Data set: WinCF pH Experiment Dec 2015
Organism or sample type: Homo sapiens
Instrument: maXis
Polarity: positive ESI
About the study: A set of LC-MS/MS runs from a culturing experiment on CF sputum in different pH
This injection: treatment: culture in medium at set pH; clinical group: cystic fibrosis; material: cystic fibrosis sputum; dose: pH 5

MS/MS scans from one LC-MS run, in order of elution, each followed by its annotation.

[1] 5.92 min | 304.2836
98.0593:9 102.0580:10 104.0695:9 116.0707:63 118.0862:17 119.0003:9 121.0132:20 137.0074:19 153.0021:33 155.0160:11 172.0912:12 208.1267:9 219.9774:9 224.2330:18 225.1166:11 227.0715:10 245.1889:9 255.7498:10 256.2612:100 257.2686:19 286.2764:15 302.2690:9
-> The ion is C17H38NO3+. Estimated probability 0.91.
Assigned peaks: 256.2612 C16H34NO+ (CH4O2 lost) | 118.0862 C5H12NO2+ | 116.0707 C5H10NO2+ | 104.0695 C4H10NO2+ | 98.0593 C5H8NO+

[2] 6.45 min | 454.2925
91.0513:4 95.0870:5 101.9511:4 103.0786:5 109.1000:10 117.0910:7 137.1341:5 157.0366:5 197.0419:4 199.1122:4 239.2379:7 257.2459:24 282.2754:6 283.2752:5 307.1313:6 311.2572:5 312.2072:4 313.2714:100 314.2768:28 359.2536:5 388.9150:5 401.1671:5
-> Lipid: LPE 16:0 (C21H44NO7P, [M+H]+). Branching and the place of the chain on the backbone are not determined.
Assigned peaks: 313.2714 C19H37O3+ | 311.2572 C19H35O3+ | 257.2459 C16H33O2+ | 199.1122 C14H15O+ | 117.0910 C6H13O2+ | 109.1000 C8H13+

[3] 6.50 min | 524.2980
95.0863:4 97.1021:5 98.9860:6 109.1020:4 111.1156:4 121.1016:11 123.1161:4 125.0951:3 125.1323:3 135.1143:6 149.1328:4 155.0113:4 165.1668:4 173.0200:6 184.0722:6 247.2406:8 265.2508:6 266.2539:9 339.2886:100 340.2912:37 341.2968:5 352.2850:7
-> The ion is C24H47NO9P+. Class: Glycerophospholipids. Estimated probability 1.00.
Assigned peaks: 352.2850 C21H38NO3+ | 339.2886 C21H39O3+ | 265.2508 C18H33O+ | 247.2406 C18H31+ | 184.0722 C5H15NO4P+ | 173.0200 C3H10O6P+ | 149.1328 C11H17+ | 123.1161 C9H15+ | 121.1016 C9H13+ | 95.0863 C7H11+

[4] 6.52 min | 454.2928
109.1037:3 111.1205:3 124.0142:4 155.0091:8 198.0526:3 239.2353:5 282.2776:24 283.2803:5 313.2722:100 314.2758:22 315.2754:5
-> lysophosphatidylethanolamine; LPE 16:0; C21H44NO7P; [M+H]+.
Assigned peaks: 313.2722 C19H37O3+ | 282.2776 C18H36NO+ | 239.2353 C16H31O+ | 155.0091 C3H8O5P+

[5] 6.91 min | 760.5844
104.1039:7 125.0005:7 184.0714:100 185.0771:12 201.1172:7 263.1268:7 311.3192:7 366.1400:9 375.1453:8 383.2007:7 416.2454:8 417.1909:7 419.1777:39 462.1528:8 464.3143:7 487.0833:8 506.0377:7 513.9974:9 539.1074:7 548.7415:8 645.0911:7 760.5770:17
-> [M+H]+ of PC 34:1, C42H82NO8P (rule-based lipid annotation).
Assigned peaks: 760.5770 C42H83NO8P+ (precursor) | 464.3143 C23H47NO6P+ | 263.1268 C15H19O4+ | 184.0714 C5H15NO4P+ | 125.0005 C2H6O4P+

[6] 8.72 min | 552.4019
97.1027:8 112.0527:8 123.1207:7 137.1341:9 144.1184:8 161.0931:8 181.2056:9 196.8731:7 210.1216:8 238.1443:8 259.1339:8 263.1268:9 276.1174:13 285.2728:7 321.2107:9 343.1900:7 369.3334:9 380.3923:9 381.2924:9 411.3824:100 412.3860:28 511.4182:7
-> lysophosphatidylethanolamine; LPE 23:0; C28H58NO7P; [M+H]+.
Assigned peaks: 411.3824 C26H51O3+ | 369.3334 C23H45O3+ | 263.1268 C15H19O4+ | 238.1443 C13H20NO3+

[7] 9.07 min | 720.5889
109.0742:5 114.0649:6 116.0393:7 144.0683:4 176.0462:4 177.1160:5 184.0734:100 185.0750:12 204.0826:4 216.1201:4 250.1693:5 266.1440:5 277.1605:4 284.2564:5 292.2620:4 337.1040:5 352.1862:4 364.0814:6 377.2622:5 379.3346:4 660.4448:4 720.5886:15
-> [M+H]+ of PC O-32:0, C40H82NO7P (rule-based lipid annotation).
Assigned peaks: 720.5886 C40H83NO7P+ (precursor) | 352.1862 C15H31NO6P+ | 292.2620 C19H34NO+ | 284.2564 C17H34NO2+ | 184.0734 C5H15NO4P+ | 176.0462 C6H11NO3P+

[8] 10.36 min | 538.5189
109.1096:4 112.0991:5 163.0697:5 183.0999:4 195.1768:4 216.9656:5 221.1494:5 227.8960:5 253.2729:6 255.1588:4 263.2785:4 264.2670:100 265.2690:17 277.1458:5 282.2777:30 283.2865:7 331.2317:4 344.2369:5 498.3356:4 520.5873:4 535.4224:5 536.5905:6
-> Cer 18:1;O2/16:0, C34H67NO3, [M+H]+; ceramide by its class-specific fragments.
Assigned peaks: 282.2777 C18H36NO+ | 264.2670 C18H34N+ | 183.0999 C10H15O3+

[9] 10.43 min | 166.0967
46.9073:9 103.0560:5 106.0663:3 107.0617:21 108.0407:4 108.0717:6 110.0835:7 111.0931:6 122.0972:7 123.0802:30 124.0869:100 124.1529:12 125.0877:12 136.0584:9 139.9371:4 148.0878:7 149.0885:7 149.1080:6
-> Ion C8H12N3O+, likely [M+H]+ of C8H11N3O; structure open. Estimated probability 0.94.
Assigned peaks: 124.0869 C6H10N3+ (C2H2O lost)
Structure candidates for C8H11N3O [M+H]+, most likely first: 0.06 CC(=O)Nc1c(N)cccc1N (in silico) | 0.04 CC(=O)Nc1ccc(C)c(N)n1 (in silico) | 0.04 CC(=O)Nc1nc(N)ccc1C (in silico) | 0.86 something else

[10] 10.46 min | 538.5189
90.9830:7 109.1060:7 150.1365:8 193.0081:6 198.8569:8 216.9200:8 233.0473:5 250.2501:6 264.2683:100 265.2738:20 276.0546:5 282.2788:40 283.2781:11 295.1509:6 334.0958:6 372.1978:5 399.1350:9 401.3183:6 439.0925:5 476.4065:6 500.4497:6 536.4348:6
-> Lipid: Cer 18:1;O2/16:0 (C34H67NO3, [M+H]+).
Assigned peaks: 282.2788 C18H36NO+ | 264.2683 C18H34N+

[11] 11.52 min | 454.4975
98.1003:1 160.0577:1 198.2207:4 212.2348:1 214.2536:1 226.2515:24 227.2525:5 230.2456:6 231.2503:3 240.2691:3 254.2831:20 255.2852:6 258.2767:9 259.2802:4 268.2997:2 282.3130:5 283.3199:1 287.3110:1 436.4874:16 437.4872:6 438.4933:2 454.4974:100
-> Ion C30H64NO+, likely [M+H]+ of C30H63NO; structure open. Estimated probability 0.93.
Assigned peaks: 454.4974 C30H64NO+ (precursor) | 436.4874 C30H62N+ (H2O lost) | 282.3130 C19H40N+ | 268.2997 C18H38N+ | 258.2767 C16H36NO+ | 254.2831 C17H36N+ | 240.2691 C16H34N+ | 230.2456 C14H32NO+ | 226.2515 C15H32N+ | 214.2536 C14H32N+ | 198.2207 C13H28N+
Structure candidates for C30H63NO [M+H]+, most likely first: 0.27 N-tetradecylhexadecan-1-amine oxide, CCCCCCCCCCCCCCCC[NH+]([O-])CCCCCCCCCCCCCC | 0.03 CCCCCCCCCCCCCCCCCC[NH+]([O-])CCCCCCCCCCCC (in silico) | 0.70 something else

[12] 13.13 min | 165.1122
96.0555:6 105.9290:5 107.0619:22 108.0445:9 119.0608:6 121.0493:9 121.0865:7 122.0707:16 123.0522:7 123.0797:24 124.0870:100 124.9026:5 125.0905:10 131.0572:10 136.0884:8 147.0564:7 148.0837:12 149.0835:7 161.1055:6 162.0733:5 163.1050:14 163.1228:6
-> The ion is C8H13N4+. Estimated probability 0.95.
Assigned peaks: 124.0870 C6H10N3+ (C2H3N lost) | 123.0797 C6H9N3+• | 122.0707 C6H8N3+ (C2H5N lost) | 121.0493 C5H5N4+ (C3H8 lost) | 119.0608 C7H7N2+ (CH6N2 lost) | 96.0555 C4H6N3+ (C4H7N lost)
